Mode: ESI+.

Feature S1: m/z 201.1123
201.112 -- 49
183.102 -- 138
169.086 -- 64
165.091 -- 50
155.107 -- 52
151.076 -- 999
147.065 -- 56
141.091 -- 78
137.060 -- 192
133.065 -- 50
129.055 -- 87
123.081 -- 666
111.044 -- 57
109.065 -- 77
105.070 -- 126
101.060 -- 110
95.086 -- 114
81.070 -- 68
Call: The ion is C10H17O4+. (p = 1.00). Eluted at 12.9 min.
Peak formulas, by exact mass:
201.112 C10H17O4+ (precursor)
183.102 C10H15O3+ loss of H2O
169.086 C9H13O3+ loss of CH4O
165.091 C10H13O2+ loss of 2 H2O
155.107 C9H15O2+ loss of CH2O2
151.076 C9H11O2+ loss of CH6O2
147.065 C6H11O4+ loss of C4H6
141.091 C8H13O2+ loss of C2H4O2
137.060 C8H9O2+ loss of C2H8O2
133.065 C9H9O+ loss of CH8O3
129.055 C6H9O3+ loss of C4H8O
123.081 C8H11O+ loss of C2H6O3
111.044 C6H7O2+ loss of C4H10O2
109.065 C7H9O+ loss of C3H8O3
105.070 C8H9+ loss of C2H8O4
101.060 C5H9O2+
95.086 C7H11+
81.070 C6H9+

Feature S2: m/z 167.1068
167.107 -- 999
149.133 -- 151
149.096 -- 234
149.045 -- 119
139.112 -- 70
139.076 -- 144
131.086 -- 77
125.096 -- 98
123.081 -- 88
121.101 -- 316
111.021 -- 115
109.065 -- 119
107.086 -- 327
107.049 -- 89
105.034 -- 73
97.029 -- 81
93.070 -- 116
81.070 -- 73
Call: The ion is C10H15O2+. (p = 1.00). Eluted at 12.9 min.
Peak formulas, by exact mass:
167.107 C10H15O2+ (precursor)
149.096 C10H13O+ loss of H2O
139.112 C9H15O+ loss of CO
139.076 C8H11O2+ loss of C2H4
131.086 C10H11+ loss of 2 H2O
125.096 C8H13O+ loss of C2H2O
123.081 C8H11O+ loss of C2H4O
109.065 C7H9O+ loss of C3H6O
107.086 C8H11+ loss of C2H4O2
107.049 C7H7O+ loss of C3H8O
105.034 C7H5O+ loss of C3H10O
97.029 C5H5O2+ loss of C5H10
93.070 C7H9+ loss of C3H6O2
81.070 C6H9+ loss of C4H6O2

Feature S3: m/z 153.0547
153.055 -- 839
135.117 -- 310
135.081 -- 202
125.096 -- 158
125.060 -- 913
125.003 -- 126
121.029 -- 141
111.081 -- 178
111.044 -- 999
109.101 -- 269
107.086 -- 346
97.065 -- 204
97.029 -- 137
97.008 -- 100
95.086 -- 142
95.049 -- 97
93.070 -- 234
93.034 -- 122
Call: The ion is C8H9O3+. Possibly formed in the source. (p = 1.00). Eluted at 13.0 min.
Peak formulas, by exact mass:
153.055 C8H9O3+ (precursor)
125.060 C7H9O2+ loss of CO
121.029 C7H5O2+ loss of CH4O
111.044 C6H7O2+ loss of C2H2O
97.065 C6H9O+ loss of C2O2
97.029 C5H5O2+ loss of C3H4O
95.049 C6H7O+ loss of C2H2O2
93.034 C6H5O+ loss of C2H4O2

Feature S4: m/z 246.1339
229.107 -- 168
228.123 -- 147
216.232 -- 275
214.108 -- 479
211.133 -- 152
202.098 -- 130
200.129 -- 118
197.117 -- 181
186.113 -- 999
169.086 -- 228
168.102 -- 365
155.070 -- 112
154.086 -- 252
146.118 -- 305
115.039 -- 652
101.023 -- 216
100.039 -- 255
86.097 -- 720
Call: The ion is C11H20NO5+. Class: Carboxylic acids and derivatives. (p = 1.00). Eluted at 13.0 min.
Peak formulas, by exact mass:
229.107 C11H17O5+ loss of NH3
228.123 C11H18NO4+ loss of H2O
214.108 C10H16NO4+ loss of CH4O
200.129 C10H18NO3+ loss of CH2O2
186.113 C9H16NO3+ loss of C2H4O2
169.086 C9H13O3+ loss of C2H7NO2
168.102 C9H14NO2+ loss of C2H6O3
155.070 C8H11O3+ loss of C3H9NO2
154.086 C8H12NO2+ loss of C3H8O3
146.118 C7H16NO2+
115.039 C5H7O3+
101.023 C4H5O3+
100.039 C4H6NO2+
86.097 C5H12N+

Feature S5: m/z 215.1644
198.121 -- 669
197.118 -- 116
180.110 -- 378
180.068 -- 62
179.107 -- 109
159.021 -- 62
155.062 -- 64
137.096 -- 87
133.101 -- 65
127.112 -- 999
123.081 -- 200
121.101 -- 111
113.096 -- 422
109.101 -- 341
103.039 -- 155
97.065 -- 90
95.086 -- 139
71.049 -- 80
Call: Likely formula C12H22O3 ([M+H]+, ion C12H23O3+). (p = 0.91). Eluted at 13.0 min.
Peak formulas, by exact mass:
137.096 C9H13O+ loss of C3H10O2
133.101 C10H13+ loss of C2H10O3
127.112 C8H15O+ loss of C4H8O2
113.096 C7H13O+
109.101 C8H13+
103.039 C4H7O3+
97.065 C6H9O+
95.086 C7H11+
71.049 C4H7O+

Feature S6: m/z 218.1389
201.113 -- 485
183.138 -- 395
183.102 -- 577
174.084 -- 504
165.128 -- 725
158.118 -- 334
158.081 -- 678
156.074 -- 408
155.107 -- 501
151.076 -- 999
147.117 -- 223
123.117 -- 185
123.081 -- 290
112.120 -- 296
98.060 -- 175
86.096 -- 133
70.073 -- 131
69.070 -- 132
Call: The ion is C10H20NO4+. (p = 1.00). Eluted at 13.0 min.
Peak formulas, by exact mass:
201.113 C10H17O4+ loss of NH3
183.102 C10H15O3+ loss of H2O + NH3
158.118 C8H16NO2+ loss of C2H4O2
158.081 C7H12NO3+ loss of C3H8O
155.107 C9H15O2+ loss of CH5NO2
151.076 C9H11O2+ loss of CH9NO2
123.117 C9H15+ loss of CH5NO4
123.081 C8H11O+ loss of C2H9NO3
69.070 C5H9+

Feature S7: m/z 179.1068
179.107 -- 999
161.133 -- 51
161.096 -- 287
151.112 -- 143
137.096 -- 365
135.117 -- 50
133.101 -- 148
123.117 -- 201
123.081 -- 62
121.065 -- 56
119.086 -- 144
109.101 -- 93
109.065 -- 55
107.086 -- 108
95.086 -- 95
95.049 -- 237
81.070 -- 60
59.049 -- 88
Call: The ion is C11H15O2+. (p = 1.00). Eluted at 13.0 min.
Peak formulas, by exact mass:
179.107 C11H15O2+ (precursor)
161.096 C11H13O+ loss of H2O
151.112 C10H15O+ loss of CO
137.096 C9H13O+ loss of C2H2O
135.117 C10H15+ loss of CO2
133.101 C10H13+ loss of CH2O2
123.117 C9H15+ loss of C2O2
123.081 C8H11O+ loss of C3H4O
121.065 C8H9O+ loss of C3H6O
119.086 C9H11+ loss of C2H4O2
109.101 C8H13+ loss of C3H2O2
109.065 C7H9O+ loss of C4H6O
107.086 C8H11+ loss of C3H4O2
95.086 C7H11+ loss of C4H4O2
95.049 C6H7O+ loss of C5H8O
81.070 C6H9+ loss of C5H6O2
59.049 C3H7O+

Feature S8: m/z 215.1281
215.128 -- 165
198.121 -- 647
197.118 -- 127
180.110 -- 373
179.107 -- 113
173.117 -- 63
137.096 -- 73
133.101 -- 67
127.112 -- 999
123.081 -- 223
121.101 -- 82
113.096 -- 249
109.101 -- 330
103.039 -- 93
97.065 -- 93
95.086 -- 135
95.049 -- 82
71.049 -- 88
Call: Likely formula C11H18O4 ([M+H]+, ion C11H19O4+). (p = 0.94). Eluted at 13.0 min.
Peak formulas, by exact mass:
215.128 C11H19O4+ (precursor)
197.118 C11H17O3+ loss of H2O
179.107 C11H15O2+ loss of 2 H2O
173.117 C9H17O3+ loss of C2H2O
137.096 C9H13O+ loss of C2H6O3
133.101 C10H13+ loss of CH6O4
127.112 C8H15O+ loss of C3H4O3
123.081 C8H11O+ loss of C3H8O3
113.096 C7H13O+
109.101 C8H13+
103.039 C4H7O3+
97.065 C6H9O+
95.086 C7H11+
95.049 C6H7O+
71.049 C4H7O+

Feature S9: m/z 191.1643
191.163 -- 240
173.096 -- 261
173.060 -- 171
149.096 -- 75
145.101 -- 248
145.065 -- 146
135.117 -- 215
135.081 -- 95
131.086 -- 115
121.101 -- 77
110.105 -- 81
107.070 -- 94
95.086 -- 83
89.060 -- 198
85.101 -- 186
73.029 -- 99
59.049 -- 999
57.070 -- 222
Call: Likely formula C10H22O3 ([M+H]+, ion C10H23O3+). Class: Organooxygen compounds. (p = 0.92). Eluted at 13.1 min.
Peak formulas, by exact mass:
191.163 C10H23O3+ (precursor)
107.070 C4H11O3+ loss of C6H12
95.086 C7H11+ loss of C3H12O3
89.060 C4H9O2+
85.101 C6H13+
73.029 C3H5O2+
59.049 C3H7O+
57.070 C4H9+

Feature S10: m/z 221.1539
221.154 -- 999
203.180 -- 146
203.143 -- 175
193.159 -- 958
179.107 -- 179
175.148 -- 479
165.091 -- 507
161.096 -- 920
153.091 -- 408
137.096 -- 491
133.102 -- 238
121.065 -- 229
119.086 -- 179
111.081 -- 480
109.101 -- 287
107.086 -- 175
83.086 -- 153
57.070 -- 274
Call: The ion is C14H21O2+. (p = 1.00). Eluted at 13.1 min.
Peak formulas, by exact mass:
221.154 C14H21O2+ (precursor)
203.143 C14H19O+ loss of H2O
193.159 C13H21O+ loss of CO
179.107 C11H15O2+ loss of C3H6
175.148 C13H19+ loss of CH2O2
165.091 C10H13O2+ loss of C4H8
161.096 C11H13O+ loss of C3H8O
153.091 C9H13O2+ loss of C5H8
137.096 C9H13O+ loss of C5H8O
133.102 C10H13+ loss of C4H8O2
121.065 C8H9O+
119.086 C9H11+
111.081 C7H11O+
109.101 C8H13+
107.086 C8H11+
83.086 C6H11+
57.070 C4H9+

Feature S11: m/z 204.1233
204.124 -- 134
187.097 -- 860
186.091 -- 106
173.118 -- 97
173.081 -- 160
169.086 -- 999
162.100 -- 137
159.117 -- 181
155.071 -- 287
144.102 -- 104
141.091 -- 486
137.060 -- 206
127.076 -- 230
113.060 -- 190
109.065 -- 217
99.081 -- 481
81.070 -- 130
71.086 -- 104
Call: The ion is C9H18NO4+. (p = 1.00). Eluted at 13.1 min.
Peak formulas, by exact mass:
204.124 C9H18NO4+ (precursor)
187.097 C9H15O4+ loss of NH3
173.081 C8H13O4+ loss of CH5N
169.086 C9H13O3+ loss of H2O + NH3
155.071 C8H11O3+ loss of CH7NO
141.091 C8H13O2+ loss of CH5NO2
137.060 C8H9O2+ loss of CH9NO2
127.076 C7H11O2+ loss of C2H7NO2
113.060 C6H9O2+ loss of C3H9NO2
109.065 C7H9O+ loss of C2H9NO3
99.081 C6H11O+
81.070 C6H9+
71.086 C5H11+

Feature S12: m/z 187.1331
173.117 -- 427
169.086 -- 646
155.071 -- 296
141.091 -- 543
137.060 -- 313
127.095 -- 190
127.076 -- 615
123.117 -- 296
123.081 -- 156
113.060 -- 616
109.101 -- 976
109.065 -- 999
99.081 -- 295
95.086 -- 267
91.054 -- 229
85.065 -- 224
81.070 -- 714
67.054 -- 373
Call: The ion is C10H19O3+. (p = 1.00). Eluted at 13.1 min.
Peak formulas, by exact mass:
173.117 C9H17O3+ loss of CH2
141.091 C8H13O2+ loss of C2H6O
127.076 C7H11O2+ loss of C3H8O
123.117 C9H15+ loss of CH2O2 + H2O
123.081 C8H11O+ loss of C2H8O2
113.060 C6H9O2+ loss of C4H10O
109.101 C8H13+ loss of C2H6O3
109.065 C7H9O+ loss of C3H10O2
99.081 C6H11O+ loss of C4H8O2
95.086 C7H11+ loss of C3H8O3
91.054 C7H7+ loss of C3H12O3
85.065 C5H9O+
81.070 C6H9+
67.054 C5H7+

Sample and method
Listed for the study as a whole: Synechococcus, environmental samples
Acquired on: Q Exactive HF
Preparation in this study: Extracts analysed by reversed-phase LC-MS/MS on a Q Exactive HF in positive mode; triplicate injections.
Method: positive mode LC-MS/MS, Q Exactive HF
Material: algae extract
Title: DOM Interlab-LCMS 2021 - Lab24
Keywords: InterLab Study, DOM
